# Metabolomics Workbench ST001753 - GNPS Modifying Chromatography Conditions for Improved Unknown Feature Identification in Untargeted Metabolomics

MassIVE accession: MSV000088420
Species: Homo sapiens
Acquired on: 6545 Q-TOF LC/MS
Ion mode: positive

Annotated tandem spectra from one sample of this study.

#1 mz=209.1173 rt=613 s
41.039:556(C3H5+ (loss of C9H12O3)) 43.018:105(C2H3O+ (loss of C10H14O2)) 55.055:76(C4H7+ (loss of C8H10O3)) 57.070:671(C4H9+ (loss of C8H8O3)) 65.039:68(C5H5+ (loss of C7H12O3)) 69.070:54(C5H9+ (loss of C7H8O3)) 79.054:52(C6H7+ (loss of C6H10O3)) 93.034:75(C6H5O+ (loss of C6H12O2)) 107.048:51(C7H7O+ (loss of C5H10O2)) 121.028:210(C7H5O2+ (loss of C5H12O)) 135.044:732(C8H7O2+ (loss of C4H10O)) 139.039:835(C7H7O3+ (loss of C5H10)) 153.054:1000(C8H9O3+ (loss of C4H8)) 209.116:461(C12H17O3+ (precursor))
ID: The ion is C12H17O3+.

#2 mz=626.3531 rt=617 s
339.267:51(C24H35O+) 414.299:1000(C26H40NO3+) 415.304:124 432.310:307(C26H42NO4+ (loss of C6H10O7)) 450.319:62(C26H44NO5+ (loss of C6H8O6)) 590.330:41(C32H48NO9+ (loss of 2 H2O))
ID: C32H52NO11+; most likely C32H51NO11 as [M+H]+. No structure assigned. Class: Steroids and steroid derivatives.
Structure candidates for C32H51NO11 [M+H]+, most likely first: Glycochenodeoxycholic acid 3-glucuronide, CC(CCC(=O)NCC(=O)O)C1CCC2C3C(O)CC4CC(OC5OC(C(=O)O)C(O)C(O)C5O)CCC4(C)C3CCC12C 0.14 | CC(CCC(=O)NCC(=O)O)C1CCC2C3CCC4CC(OC5OC(C(=O)O)C(O)C(O)C5O)CCC4(C)C3CC(O)C12C (in silico) 0.08 | other 0.78

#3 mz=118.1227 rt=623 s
44.050:887(C2H6N+ (loss of C4H10O)) 45.034:271(C2H5O+ (loss of C4H11N)) 58.066:1000(C3H8N+ (loss of C3H8O)) 59.073:805 59.930:87 61.927:66 67.934:248 68.934:105 71.929:77 72.081:794(C4H10N+ (loss of C2H6O)) 72.937:294 74.096:126(C4H12N+ (loss of C2H4O)) 100.113:414(C6H14N+ (loss of H2O)) 118.121:223(C6H16NO+ (precursor))
ID: Formula C6H15NO, ion [M+H]+. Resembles N,N-Diethylethanolamine (CCN(CC)CCO) but not peak for peak; possibly an isomer. Compound class: Organonitrogen compounds.

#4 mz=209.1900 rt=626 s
43.018:1000(C2H3O+ (loss of C12H22)) 43.055:469(C3H7+ (loss of C11H18O)) 55.055:399(C4H7+ (loss of C10H18O)) 57.070:731(C4H9+ (loss of C10H16O)) 59.049:623(C3H7O+ (loss of C11H18)) 69.070:560(C5H9+ (loss of C9H16O)) 83.086:427(C6H11+ (loss of C8H14O)) 95.086:816(C7H11+ (loss of C7H14O)) 107.086:467(C8H11+ (loss of C6H14O)) 109.101:391(C8H13+ (loss of C6H12O)) 125.095:496(C8H13O+ (loss of C6H12)) 135.116:619(C10H15+ (loss of C4H10O)) 153.126:568(C10H17O+ (loss of C4H8)) 209.188:418(C14H25O+ (precursor))
ID: The ion is C14H25O+.

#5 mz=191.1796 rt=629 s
41.039:214(C3H5+ (loss of C11H18)) 43.055:406(C3H7+ (loss of C11H16)) 55.055:506(C4H7+ (loss of C10H16)) 69.070:279(C5H9+ (loss of C9H14)) 79.055:215(C6H7+ (loss of C8H16)) 83.086:256(C6H11+ (loss of C8H12)) 91.054:471(C7H7+ (loss of C7H16)) 93.070:455(C7H9+ (loss of C7H14)) 105.069:242(C8H9+ (loss of C6H14)) 107.085:722(C8H11+ (loss of C6H12)) 119.085:462(C9H11+ (loss of C5H12)) 121.101:433(C9H13+ (loss of C5H10)) 133.101:197(C10H13+ (loss of C4H10)) 135.116:1000(C10H15+ (loss of C4H8))
ID: The ion is C14H23+.

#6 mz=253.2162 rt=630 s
57.070:386(C4H9+ (loss of C12H20O2)) 59.049:204(C3H7O+ (loss of C13H22O)) 69.070:329(C5H9+ (loss of C11H20O2)) 83.085:243(C6H11+ (loss of C10H18O2)) 95.086:240(C7H11+ (loss of C9H18O2)) 107.085:236(C8H11+ (loss of C8H18O2)) 113.060:285(C6H9O2+ (loss of C10H20)) 125.096:253(C8H13O+ (loss of C8H16O)) 127.075:309(C7H11O2+ (loss of C9H18)) 135.117:468(C10H15+ (loss of C6H14O2)) 141.090:1000(C8H13O2+ (loss of C8H16)) 153.127:253(C10H17O+ (loss of C6H12O)) 167.143:192(C11H19O+ (loss of C5H10O)) 209.190:307(C14H25O+ (loss of C2H4O))
ID: C16H29O2+; most likely C16H28O2 as [M+H]+. No structure assigned.

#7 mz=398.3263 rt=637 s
57.070:47(C4H9+) 60.081:198(C3H10N+) 85.028:1000(C4H5O2+) 120.967:70 163.147:42 339.252:124(C20H35O4+ (loss of C3H9N)) 381.311:44 398.326:971(C23H44NO4+ (precursor))
ID: acylcarnitine; CAR 16:1; C23H43NO4; [M+H]+.

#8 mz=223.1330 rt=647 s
41.039:301(C3H5+ (loss of C10H14O3)) 43.054:167(C3H7+ (loss of C10H12O3)) 57.070:397(C4H9+ (loss of C9H10O3)) 69.069:95(C5H9+ (loss of C8H10O3)) 93.033:85(C6H5O+ (loss of C7H14O2)) 99.080:96(C6H11O+ (loss of C7H8O2)) 121.027:85 123.044:196(C7H7O2+ (loss of C6H12O)) 135.043:1000(C8H7O2+ (loss of C5H12O)) 153.054:667(C8H9O3+ (loss of C5H10)) 167.070:392(C9H11O3+ (loss of C4H8)) 193.119:83 207.032:75 223.131:691(C13H19O3+ (precursor))
ID: The ion is C13H19O3+.

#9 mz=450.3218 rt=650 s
76.039:102(C2H6NO2+) 135.117:41(C10H15+) 158.080:53(C7H12NO3+) 215.178:61 229.158:48(C16H21O+) 321.257:139(C24H33+ (loss of C2H11NO5)) 339.267:273(C24H35O+ (loss of C2H9NO4)) 414.299:1000(C26H40NO3+ (loss of 2 H2O)) 415.301:136
ID: [M+H]+ of C26H43NO5: Glycoursodeoxycholic acid, CC(CCC(=O)NCC(=O)O)C1CCC2C3C(O)CC4CC(O)CCC4(C)C3CCC12C, or an isomer much like it. Class: Steroids and steroid derivatives.
Structure candidates for C26H43NO5 [M+H]+, most likely first: glycodeoxycholic acid, CC(CCC(=O)NCC(=O)O)C1CCC2C3CCC4CC(O)CCC4(C)C3CC(O)C12C 0.30 | Glycoursodeoxycholic acid, CC(CCC(=O)NCC(=O)O)C1CCC2C3C(O)CC4CC(O)CCC4(C)C3CCC12C 0.11 | other 0.59

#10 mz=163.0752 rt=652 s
41.039:68(C3H5+ (loss of C7H6O2)) 61.928:124 77.039:229(C6H5+ (loss of C4H6O2)) 91.054:58(C7H7+ (loss of C3H4O2)) 102.953:89 105.034:1000(C7H5O+ (loss of C3H6O)) 105.067:48 147.080:48
ID: The ion is C10H11O2+.
Structure candidates, most likely first: Allyl benzoate, C=CCOC(=O)c1ccccc1 as [M+H]+ 0.21 | Benzoylacetone, CC(=O)CC(=O)c1ccccc1 as [M+H]+ 0.07 | cyclopropyl benzoate, O=C(OC1CC1)c1ccccc1 as [M+H]+ 0.04 | 3-hydroxypropyl benzoate, O=C(OCCCO)c1ccccc1 as [M+H-H2O]+ 0.03 | 2-hydroxypropyl benzoate, CC(O)COC(=O)c1ccccc1 as [M+H-H2O]+ 0.03 | other 0.62

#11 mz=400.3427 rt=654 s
60.082:150(C3H10N+) 85.029:1000(C4H5O2+) 239.236:58(C16H31O+ (loss of C7H15NO3)) 341.267:133(C20H37O4+ (loss of C3H9N)) 400.341:796(C23H46NO4+ (precursor))
ID: The ion is C23H46NO4+. Class: Fatty Acyls.

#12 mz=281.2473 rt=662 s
55.054:1000(C4H7+) 57.071:845 67.055:349(C5H7+) 69.070:833(C5H9+) 71.086:514(C5H11+) 81.070:494(C6H9+) 83.086:274(C6H11+ (loss of C12H22O2)) 86.068:227 95.085:375(C7H11+ (loss of C11H22O2)) 99.045:294(C5H7O2+ (loss of C13H26)) 107.085:279(C8H11+ (loss of C10H22O2)) 109.100:307(C8H13+ (loss of C10H20O2)) 127.074:316(C7H11O2+ (loss of C11H22)) 149.020:229
ID: The ion is C18H33O2+.

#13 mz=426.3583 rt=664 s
60.081:95(C3H10N+) 85.028:776(C4H5O2+) 104.107:41(C5H14NO+) 367.283:59(C22H39O4+ (loss of C3H9N)) 426.357:1000(C25H48NO4+ (precursor))
ID: acylcarnitine; CAR 18:1; C25H47NO4; [M+H]+. The chain is known only by its carbons and double bonds.

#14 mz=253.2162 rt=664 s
41.039:56(C3H5+) 43.055:60(C3H7+) 55.055:89(C4H7+ (loss of C12H22O2)) 57.070:1000(C4H9+ (loss of C12H20O2)) 67.055:133(C5H7+ (loss of C11H22O2)) 69.070:153(C5H9+ (loss of C11H20O2)) 81.070:142(C6H9+ (loss of C10H20O2)) 91.054:60(C7H7+ (loss of C9H22O2)) 93.070:43(C7H9+ (loss of C9H20O2)) 95.086:100(C7H11+ (loss of C9H18O2)) 98.985:58 109.100:61(C8H13+ (loss of C8H16O2)) 111.080:45(C7H11O+ (loss of C9H18O)) 123.117:45(C9H15+ (loss of C7H14O2))
ID: The ion is C16H29O2+.
Structure candidates for C16H30O3 [M+H-H2O]+, most likely first: 9-Oxohexadecanoic acid, CCCCCCCC(=O)CCCCCCCC(=O)O 0.11 | other 0.89

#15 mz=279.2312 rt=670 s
55.055:88(C4H7+) 67.054:851(C5H7+) 69.070:88(C5H9+) 79.055:65(C6H7+) 81.070:1000(C6H9+ (loss of C12H22O2)) 83.085:95(C6H11+ (loss of C12H20O2)) 93.070:102(C7H9+ (loss of C11H22O2)) 95.086:877(C7H11+ (loss of C11H20O2)) 107.086:80(C8H11+ (loss of C10H20O2)) 109.102:307(C8H13+ (loss of C10H18O2)) 121.101:64(C9H13+ (loss of C9H18O2)) 123.117:155(C9H15+ (loss of C9H16O2)) 135.116:63(C10H15+ (loss of C8H16O2)) 137.132:72(C10H17+ (loss of C8H14O2))
ID: The ion is C18H31O2+. Class: Fatty Acyls.

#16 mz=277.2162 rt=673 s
55.054:644(C4H7+) 67.054:815(C5H7+) 69.070:742(C5H9+) 79.055:462(C6H7+ (loss of C12H22O2)) 81.033:540(C5H5O+ (loss of C13H24O)) 81.070:1000(C6H9+ (loss of C12H20O2)) 93.070:777(C7H9+ (loss of C11H20O2)) 95.049:403(C6H7O+ (loss of C12H22O)) 95.086:501(C7H11+ (loss of C11H18O2)) 107.086:513(C8H11+ (loss of C10H18O2)) 119.085:275(C9H11+ (loss of C9H18O2)) 121.102:408(C9H13+ (loss of C9H16O2)) 135.117:346(C10H15+ (loss of C8H14O2)) 277.214:299(C18H29O2+ (precursor))
ID: The ion is C18H29O2+.

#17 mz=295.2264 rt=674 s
67.054:457(C5H7+) 69.070:716(C5H9+) 79.055:580 81.069:542(C6H9+) 93.069:578(C7H9+) 95.050:448(C6H7O+) 95.085:665(C7H11+) 107.085:677(C8H11+ (loss of C10H20O3)) 109.100:425 119.086:420(C9H11+ (loss of C9H20O3)) 121.101:996(C9H13+ (loss of C9H18O3)) 135.117:1000(C10H15+ (loss of C8H16O3)) 147.117:442(C11H15+ (loss of C7H16O3)) 277.215:579(C18H29O2+ (loss of H2O))
ID: The ion is C18H31O3+.

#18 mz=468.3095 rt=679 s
86.097:71(C5H12N+) 104.107:928(C5H14NO+) 184.073:1000(C5H15NO4P+) 450.297:114(C22H45NO6P+ (loss of H2O)) 468.308:519(C22H47NO7P+ (precursor))
ID: Level 3: LPC 14:0 | C22H46NO7P | [M+H]+. The spectrum gives chain length, not branching or attachment site.

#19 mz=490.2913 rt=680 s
86.096:116(C5H12N+) 104.107:1000(C5H14NO+) 146.981:55(C2H5NaO4P+) 285.241:47(C17H33O3+) 431.216:886(C19H37NaO7P+ (loss of C3H9N)) 432.219:81 490.289:450(C22H46NNaO7P+ (precursor))
ID: C22H46NO7P, seen as [M+Na]+: LPC 14:0. Branching and the place of the chain on the backbone are not determined. Belongs to lysophosphatidylcholine.

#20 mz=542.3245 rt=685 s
60.081:40(C3H10N+) 86.096:86(C5H12N+) 104.107:1000(C5H14NO+) 184.073:959(C5H15NO4P+) 483.238:67 524.311:125(C28H47NO6P+ (loss of H2O)) 542.323:879(C28H49NO7P+ (precursor))
ID: [M+H]+ of LPC 20:5, C28H48NO7P (rule-based lipid annotation).

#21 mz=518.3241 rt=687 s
104.107:969(C5H14NO+) 105.111:43 184.073:1000(C5H15NO4P+) 500.314:134(C26H47NO6P+ (loss of H2O)) 518.323:870(C26H49NO7P+ (precursor))
ID: Level 3: LPC 18:3 | C26H48NO7P | [M+H]+. Double-bond position and branching are not determined.

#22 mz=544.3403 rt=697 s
86.096:55(C5H12N+) 104.107:692(C5H14NO+) 184.073:1000(C5H15NO4P+) 526.328:102(C28H49NO6P+ (loss of H2O)) 544.338:730(C28H51NO7P+ (precursor))
ID: Fragments are those of a lysophosphatidylcholine. Mass fits LPC 20:4, C28H50NO7P, as [M+H]+.

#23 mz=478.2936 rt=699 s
44.050:754(C2H6N+) 55.054:44(C4H7+) 62.060:150(C2H8NO+) 81.069:59(C6H9+) 173.020:52(C3H10O6P+) 263.233:108 291.196:47 306.280:103(C20H36NO+ (loss of C3H9O6P)) 337.272:1000(C21H37O3+ (loss of C2H8NO4P)) 414.803:44
ID: lysophosphatidylethanolamine; LPE 18:2; C23H44NO7P; [M+H]+.

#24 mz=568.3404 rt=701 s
86.096:41(C5H12N+) 104.107:1000(C5H14NO+) 105.111:98 184.073:692(C5H15NO4P+) 461.203:94 509.251:200 550.327:111(C30H49NO6P+ (loss of H2O)) 568.337:957(C30H51NO7P+ (precursor))
ID: Fragments are those of a lysophosphatidylcholine. Mass fits LPC 22:6, C30H50NO7P, as [M+H]+. The chain is known only by its carbons and double bonds.

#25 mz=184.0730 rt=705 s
45.034:250(C2H5O+ (loss of C3H10NO3P)) 57.070:71(C4H9+ (loss of CH6NO4P)) 60.081:239(C3H10N+ (loss of C2H5O4P)) 71.073:101 86.097:1000(C5H12N+ (loss of H3PO4)) 98.946:51 98.984:510(H4O4P+ (loss of C5H11N)) 104.105:56 125.000:885(C2H6O4P+ (loss of C3H9N)) 166.059:53 184.075:189
ID: The ion is C5H15NO4P+. May be an in-source fragment.

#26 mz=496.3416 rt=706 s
104.107:236(C5H14NO+) 184.073:1000(C5H15NO4P+) 478.329:48(C24H49NO6P+ (loss of H2O)) 496.339:233(C24H51NO7P+ (precursor))
ID: Level 3: LPC 16:0 | C24H50NO7P | [M+H]+. The spectrum gives chain length, not branching or attachment site.

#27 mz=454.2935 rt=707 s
44.050:1000(C2H6N+) 46.065:124(C2H8N+) 57.070:71(C4H9+) 71.085:72(C5H11+) 87.044:100(C4H7O2+) 95.084:59 100.112:58(C6H14N+) 185.117:61(C10H17O3+) 187.036:91(C4H12O6P+) 231.097:63 282.281:165 313.272:830(C19H37O3+ (loss of C2H8NO4P)) 314.274:99 381.723:63
ID: Level 3: LPE 16:0 | C21H44NO7P | [M+H]+.

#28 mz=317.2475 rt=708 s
55.055:661(C4H7+) 57.070:578(C4H9+) 69.070:914(C5H9+) 81.070:701(C6H9+) 91.054:1000(C7H7+) 105.069:679(C8H9+) 131.085:610(C10H11+ (loss of C11H22O2)) 145.101:576(C11H13+ (loss of C10H20O2)) 169.103:610 175.146:585 185.131:588 201.129:903 243.211:813(C18H27+ (loss of C3H6O2)) 317.246:872(C21H33O2+ (precursor))
ID: The ion is C21H33O2+.

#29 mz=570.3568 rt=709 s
57.069:157(C4H9+) 71.086:217(C5H11+) 83.087:203 86.096:311(C5H12N+) 104.107:918(C5H14NO+) 131.106:172(C7H15O2+) 184.072:675(C5H15NO4P+) 229.216:147(C14H29O2+) 241.975:113 273.242:167(C16H33O3+) 511.276:327 552.332:161 553.427:127 570.353:1000(C30H53NO7P+ (precursor))
ID: [M+H]+ of LPC 22:5, C30H52NO7P (rule-based lipid annotation). The chain is known only by its carbons and double bonds.

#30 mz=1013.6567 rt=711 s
104.107:111(C5H14NO+) 459.247:27 518.321:312 519.324:30 1013.654:1000(C48H100N2NaO14P2+ (precursor))
ID: The ion is C48H100N2NaO14P2+. Class: Glycerophospholipids.

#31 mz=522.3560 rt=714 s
86.096:73(C5H12N+) 104.107:874(C5H14NO+) 184.073:1000(C5H15NO4P+) 504.344:149(C26H51NO6P+ (loss of H2O)) 522.355:949(C26H53NO7P+ (precursor))
ID: Fragments are those of a lysophosphatidylcholine. Mass fits LPC 18:1, C26H52NO7P, as [M+H]+.

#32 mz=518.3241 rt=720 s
86.096:105(C5H12N+) 104.107:1000(C5H14NO+) 146.981:76(C2H5NaO4P+) 459.246:710(C21H41NaO7P+ (loss of C3H9N)) 460.248:70 518.320:493(C24H50NNaO7P+ (precursor))
ID: Lipid LPC 16:0 (C24H50NO7P, [M+Na]+), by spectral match. (lysophosphatidylcholine)

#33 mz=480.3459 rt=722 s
60.081:25(C3H10N+) 86.096:114(C5H12N+) 104.107:457(C5H14NO+) 125.000:43(C2H6O4P+) 181.027:53(C5H10O5P+) 184.073:75(C5H15NO4P+) 240.099:62(C8H19NO5P+) 480.344:1000(C24H51NO6P+ (precursor))
ID: The ion is C24H51NO6P+. Class: Glycerophospholipids.
